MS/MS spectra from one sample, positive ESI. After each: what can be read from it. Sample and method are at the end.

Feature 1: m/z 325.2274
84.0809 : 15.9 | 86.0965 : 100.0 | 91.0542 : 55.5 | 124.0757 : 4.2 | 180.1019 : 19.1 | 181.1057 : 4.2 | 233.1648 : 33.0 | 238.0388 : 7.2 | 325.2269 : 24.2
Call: [M]+ of C21H29N2O. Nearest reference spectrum Denatonium, CC[N+](CC)(CC(=O)Nc1c(C)cccc1C)Cc1ccccc1; the fit is partial, so an isomer is as likely. (Carboxylic acids and derivatives). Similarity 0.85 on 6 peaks. Retention time: 4.3 min.
Peak assignments: 325.2269 = C21H29N2O+ precursor; 233.1648 = C14H21N2O+ (loss of C7H8); 91.0542 = C7H7+; 86.0965 = C5H12N+; 84.0809 = C5H10N+

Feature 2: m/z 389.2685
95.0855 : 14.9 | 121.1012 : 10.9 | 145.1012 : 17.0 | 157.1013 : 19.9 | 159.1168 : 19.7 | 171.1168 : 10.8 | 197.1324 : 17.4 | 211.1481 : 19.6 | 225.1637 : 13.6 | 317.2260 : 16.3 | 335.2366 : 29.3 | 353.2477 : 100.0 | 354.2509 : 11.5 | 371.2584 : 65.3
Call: Putatively 3alpha,6beta,7beta,12alpha-Tetrahydroxy-5beta-cholan-24-oic Acid (C24H40O6, [M+H-2H2O]+): CC(CCC(=O)O)C1CCC2C3C(O)C(O)C4CC(O)CCC4(C)C3CC(O)C12C The isomer 1beta-Hydroxycholic acid (CC(CCC(=O)O)C1CCC2C3C(O)CC4CC(O)CC(O)C4(C)C3CC(O)C12C) fits about as well. Retention time: 4.0 min.
Peak assignments: 371.2584 = C24H35O3+ (loss of H2O); 353.2477 = C24H33O2+ (loss of 2 H2O); 335.2366 = C24H31O+ (loss of 3 H2O); 317.2260 = C24H29+ (loss of H8O4); 225.1637 = C17H21+ (loss of C7H16O4); 211.1481 = C16H19+ (loss of C8H18O4); 197.1324 = C15H17+ (loss of C9H20O4); 171.1168 = C13H15+; 159.1168 = C12H15+; 157.1013 = C12H13+; 145.1012 = C11H13+; 95.0855 = C7H11+

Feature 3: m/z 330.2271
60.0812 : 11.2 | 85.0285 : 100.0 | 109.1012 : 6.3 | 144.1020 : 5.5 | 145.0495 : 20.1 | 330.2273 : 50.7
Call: [M+H]+ of CAR 10:1;O, C17H31NO5 (rule-based lipid annotation). Only the carbons, unsaturation and extra oxygens of the chain are known. Retention time: 3.9 min.
Peak assignments: 330.2273 = C17H32NO5+ precursor; 145.0495 = C6H9O4+ (loss of C11H23NO); 144.1020 = C7H14NO2+ (loss of C10H18O3); 109.1012 = C8H13+; 85.0285 = C4H5O2+; 60.0812 = C3H10N+

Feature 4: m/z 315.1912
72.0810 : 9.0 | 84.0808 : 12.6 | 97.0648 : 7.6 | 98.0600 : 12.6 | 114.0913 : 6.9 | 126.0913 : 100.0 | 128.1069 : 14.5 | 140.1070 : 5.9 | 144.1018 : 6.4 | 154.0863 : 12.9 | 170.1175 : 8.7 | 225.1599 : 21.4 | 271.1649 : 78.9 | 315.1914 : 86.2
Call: Best formula C15H26N2O5 as [M+H]+; not identified further. Retention time: 3.9 min.
Peak assignments: 315.1914 = C15H27N2O5+ precursor; 271.1649 = C13H23N2O4+ (loss of C2H4O); 225.1599 = C12H21N2O2+ (loss of C3H6O3); 170.1175 = C9H16NO2+ (loss of C6H11NO3); 154.0863 = C8H12NO2+ (loss of C7H15NO3); 144.1018 = C7H14NO2+ (loss of C8H13NO3); 140.1070 = C8H14NO+ (loss of C7H13NO4); 128.1069 = C7H14NO+ (loss of C8H13NO4); 126.0913 = C7H12NO+ (loss of C8H15NO4); 114.0913 = C6H12NO+; 98.0600 = C5H8NO+; 97.0648 = C6H9O+; 84.0808 = C5H10N+; 72.0810 = C4H10N+

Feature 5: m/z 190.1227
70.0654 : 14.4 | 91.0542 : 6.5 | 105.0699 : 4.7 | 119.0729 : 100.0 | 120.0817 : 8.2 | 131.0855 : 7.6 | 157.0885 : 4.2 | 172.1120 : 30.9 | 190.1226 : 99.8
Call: Ion formula C12H16NO+; adduct and structure open. (p = 0.99). Retention time: 4.0 min.
Peak assignments: 190.1226 = C12H16NO+ precursor; 172.1120 = C12H14N+ (loss of H2O); 131.0855 = C10H11+ (loss of C2H5NO); 120.0817 = C8H10N+ (loss of C4H6O); 119.0729 = C8H9N+•; 105.0699 = C8H9+ (loss of C4H7NO); 91.0542 = C7H7+ (loss of C5H9NO); 70.0654 = C4H8N+ (loss of C8H8O)
Possible structures for C12H17NO2 [M+H-H2O]+ (probability): CC(=O)C(C)NCC(O)c1ccccc1 (in silico) 0.16; something else 0.84

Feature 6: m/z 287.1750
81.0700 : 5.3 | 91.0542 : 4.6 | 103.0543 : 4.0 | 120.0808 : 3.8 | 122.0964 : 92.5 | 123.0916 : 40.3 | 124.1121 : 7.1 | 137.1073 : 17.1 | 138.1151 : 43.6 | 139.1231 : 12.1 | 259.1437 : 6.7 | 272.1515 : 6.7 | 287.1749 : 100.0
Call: Likely formula C17H22N2O2 ([M+H]+, ion C17H23N2O2+). (p = 0.85). Retention time: 3.8 min.
Peak assignments: 287.1749 = C17H23N2O2+ precursor; 259.1437 = C15H19N2O2+ (loss of C2H4); 139.1231 = C8H15N2+ (loss of C9H8O2); 137.1073 = C8H13N2+ (loss of C9H10O2); 124.1121 = C8H14N+ (loss of C9H9NO2); 123.0916 = C7H11N2+ (loss of C10H12O2); 122.0964 = C8H12N+ (loss of C9H11NO2); 120.0808 = C8H10N+ (loss of C9H13NO2); 103.0543 = C8H7+ (loss of C9H16N2O2); 91.0542 = C7H7+ (loss of C10H16N2O2); 81.0700 = C6H9+

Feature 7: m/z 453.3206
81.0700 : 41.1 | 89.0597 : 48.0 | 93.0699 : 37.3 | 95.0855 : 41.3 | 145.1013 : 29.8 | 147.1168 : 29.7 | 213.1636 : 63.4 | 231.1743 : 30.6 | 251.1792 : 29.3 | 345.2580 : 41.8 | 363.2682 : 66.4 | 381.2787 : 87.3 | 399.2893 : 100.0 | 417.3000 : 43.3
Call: Likely formula C26H44O6 ([M+H]+, ion C26H45O6+). Likely class: Steroids and steroid derivatives. (p = 0.96). Retention time: 4.1 min.
Peak assignments: 417.3000 = C26H41O4+ (loss of 2 H2O); 399.2893 = C26H39O3+ (loss of 3 H2O); 381.2787 = C26H37O2+ (loss of H8O4); 363.2682 = C26H35O+ (loss of H10O5); 231.1743 = C16H23O+; 213.1636 = C16H21+; 147.1168 = C11H15+; 145.1013 = C11H13+; 95.0855 = C7H11+; 93.0699 = C7H9+; 81.0700 = C6H9+

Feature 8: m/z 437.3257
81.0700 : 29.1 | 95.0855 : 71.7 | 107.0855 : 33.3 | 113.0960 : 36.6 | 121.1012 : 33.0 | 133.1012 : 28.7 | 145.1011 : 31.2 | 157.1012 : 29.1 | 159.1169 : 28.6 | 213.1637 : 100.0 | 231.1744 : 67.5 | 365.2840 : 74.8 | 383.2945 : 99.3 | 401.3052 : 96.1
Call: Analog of cholic acid (CC(CCC(=O)O)C1CCC2C3C(O)CC4CC(O)CCC4(C)C3CC(O)C12C); mass difference +28.0313, +C2H4. Likely C26H44O5, observed as [M+H]+. Treat the relationship as a lead only. Retention time: 4.2 min.
Peak assignments: 401.3052 = C26H41O3+ (loss of 2 H2O); 383.2945 = C26H39O2+ (loss of 3 H2O); 365.2840 = C26H37O+ (loss of H8O4); 231.1744 = C16H23O+; 213.1637 = C16H21+; 159.1169 = C12H15+; 157.1012 = C12H13+; 145.1011 = C11H13+; 121.1012 = C9H13+; 107.0855 = C8H11+; 95.0855 = C7H11+

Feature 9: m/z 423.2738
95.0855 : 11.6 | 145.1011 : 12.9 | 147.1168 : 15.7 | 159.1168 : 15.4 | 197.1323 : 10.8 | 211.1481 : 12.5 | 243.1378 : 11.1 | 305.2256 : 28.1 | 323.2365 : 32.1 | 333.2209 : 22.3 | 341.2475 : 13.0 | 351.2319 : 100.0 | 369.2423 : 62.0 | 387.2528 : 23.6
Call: Ion formula C24H39O6+; adduct and structure open. Likely class: Steroids and steroid derivatives. (p = 1.00). Retention time: 4.0 min.
Peak assignments: 387.2528 = C24H35O4+ (loss of 2 H2O); 369.2423 = C24H33O3+ (loss of 3 H2O); 351.2319 = C24H31O2+ (loss of H8O4); 341.2475 = C23H33O2+ (loss of CH6O4); 333.2209 = C24H29O+ (loss of H10O5); 323.2365 = C23H31O+ (loss of CH8O5); 305.2256 = C23H29+ (loss of CH10O6); 211.1481 = C16H19+; 197.1323 = C15H17+; 159.1168 = C12H15+; 147.1168 = C11H15+; 145.1011 = C11H13+; 95.0855 = C7H11+

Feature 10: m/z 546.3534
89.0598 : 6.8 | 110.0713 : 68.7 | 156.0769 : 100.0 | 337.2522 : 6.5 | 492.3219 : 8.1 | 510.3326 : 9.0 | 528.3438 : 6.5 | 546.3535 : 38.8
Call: Likely formula C30H47N3O6 ([M+H]+, ion C30H48N3O6+). (p = 0.97). Retention time: 4.2 min.
Peak assignments: 546.3535 = C30H48N3O6+ precursor; 528.3438 = C30H46N3O5+ (loss of H2O); 510.3326 = C30H44N3O4+ (loss of 2 H2O); 492.3219 = C30H42N3O3+ (loss of 3 H2O); 337.2522 = C24H33O+; 156.0769 = C6H10N3O2+; 110.0713 = C5H8N3+
Possible structures for C30H47N3O6 [M+H]+ (probability): His-CA, CC(CCC(=O)NC(Cc1cnc[nH]1)C(=O)O)C1CCC2C3C(O)CC4CC(O)CCC4(C)C3CC(O)C12C 0.14; His-bMCA, CC(CCC(=O)NC(Cc1cnc[nH]1)C(=O)O)C1CCC2C3C(O)C(O)C4CC(O)CCC4(C)C3CCC12C (in silico) 0.08; something else 0.78

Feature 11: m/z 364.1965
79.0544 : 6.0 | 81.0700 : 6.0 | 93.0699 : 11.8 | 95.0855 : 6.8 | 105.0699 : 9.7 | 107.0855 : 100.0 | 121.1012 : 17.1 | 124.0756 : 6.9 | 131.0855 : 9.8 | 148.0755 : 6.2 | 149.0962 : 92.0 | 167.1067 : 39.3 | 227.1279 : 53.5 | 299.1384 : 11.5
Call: Likely formula C16H26O8 ([M+NH4]+, ion C16H30NO8+). Likely class: Carboxylic acids and derivatives. (p = 0.97). Retention time: 4.2 min.
Peak assignments: 227.1279 = C12H19O4+ (loss of C4H11NO4); 167.1067 = C10H15O2+ (loss of C6H15NO6); 149.0962 = C10H13O+; 131.0855 = C10H11+; 121.1012 = C9H13+; 107.0855 = C8H11+; 105.0699 = C8H9+; 95.0855 = C7H11+; 93.0699 = C7H9+; 81.0700 = C6H9+; 79.0544 = C6H7+

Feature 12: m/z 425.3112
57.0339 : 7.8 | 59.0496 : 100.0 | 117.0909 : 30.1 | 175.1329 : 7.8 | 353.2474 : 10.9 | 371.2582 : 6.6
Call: Tentative: PPG (7) (C21H44O8, [M+H]+), O(CC(C)OCC(C)O)C(C)COC(C)COC(C)COC(C)COC(C)CO, or a close isomer. Belongs to Organic oxygen compounds / Organooxygen compounds. Retention time: 4.2 min.
Peak assignments: 175.1329 = C9H19O3+; 117.0909 = C6H13O2+; 59.0496 = C3H7O+; 57.0339 = C3H5O+

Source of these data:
Organism or sample type: Homo sapiens
Acquired on: Q Exactive
Study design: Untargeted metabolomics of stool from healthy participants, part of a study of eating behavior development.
Material: stool
Clinical group: healthy
Method: C18 RP-UHPLC, Q Exactive, positive mode
Extract: ethanol-water (9:1)
Title: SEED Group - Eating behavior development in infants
Keywords: Metabolomics
MassIVE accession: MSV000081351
